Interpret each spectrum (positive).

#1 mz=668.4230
strong (>30%): 236.2003 [C15H26NO+] 254.2121 [C15H28NO2+] 264.1948 [C16H26NO2+] 265.2013 323.2315 333.2141 402.2400 420.2504 421.2483 438.2539 [C17H36N5O8+]
medium (5-30%): 231.1718 [C14H21N3+•] 256.1311 271.1468 [C21H19+] 274.1463 [C19H18N2+•] 282.2028 [C11H28N3O5+] 324.2328 351.2327 [C24H31O2+] 437.2750
-> C33H58N5O9+; most likely C33H57N5O9 as [M+H]+. No structure assigned. Estimated probability 0.93. Observed at 6.7 min.
Chance of each structure for C33H57N5O9 [M+H]+: Stephensiolide F, CCCCCCC=CCCCC(=O)NC1C(=O)NC(CO)C(=O)NC(CO)C(=O)NC(C(C)C)C(=O)NC(C(C)CC)C(=O)OC1C: 0.26; not listed: 0.74

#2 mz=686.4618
strong (>30%): 279.1230 [C15H19O5+] 445.1845 [C24H29O8+]
medium (5-30%): 205.1224 [C13H17O2+] 219.1723 280.1265 335.1854 [C19H27O5+] 336.1849 446.1891 447.1907
weak (<5%): 297.1341 [C15H21O6+] 391.2447 415.1663 416.1742
-> C40H64NO8+; most likely C40H60O8 as [M+NH4]+. No structure assigned. Estimated probability 0.90. Observed at 8.9 min.
Chance of each structure for C40H60O8 [M+NH4]+: CC(COC=O)(COC(=O)CCc1cc(C(C)(C)C)c(O)c(C(C)(C)C)c1)COC(=O)CCc1cc(C(C)(C)C)c(O)c(C(C)(C)C)c1: 0.08; CC(C)(C)c1cc(CCC(=O)OCC2(COC(=O)CCc3cc(C(C)(C)C)c(O)c(C(C)(C)C)c3)COCOC2)cc(C(C)(C)C)c1O (in silico): 0.04; not listed: 0.88

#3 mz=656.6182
strong (>30%): 264.2686 [C18H34N+] 282.2793 [C18H36NO+] 300.2914 638.6055 [C40H80NO4+ (loss of H2O)]
medium (5-30%): 250.2537 [C17H32N+] 252.2666 254.2451 265.2524 [C18H33O+] 268.2617 270.2782 [C17H36NO+] 283.2801 301.2919 318.3154 [C22H40N+] 507.3654 620.5920 621.5978 639.6144 640.6214
-> C40H82NO5+; most likely C40H81NO5 as [M+H]+. No structure assigned. Class: Sphingolipids. Estimated probability 0.94. Observed at 9.8 min.

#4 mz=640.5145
strong (>30%): 296.1839 [C16H26NO4+] 314.1930
medium (5-30%): 177.1682 184.0569 190.1534 202.0736 210.0764 [C10H12NO4+] 217.1995 259.1690 [C17H23O2+] 275.2367 [C19H31O+] 293.1826 295.2463 297.1875 350.2353 355.2054 387.1924 523.4661 637.5155
-> Ion formula C37H70NO7+; adduct and structure open. Estimated probability 0.90. Observed at 10.1 min.

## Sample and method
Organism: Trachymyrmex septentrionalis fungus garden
Acquired on: maXis
Run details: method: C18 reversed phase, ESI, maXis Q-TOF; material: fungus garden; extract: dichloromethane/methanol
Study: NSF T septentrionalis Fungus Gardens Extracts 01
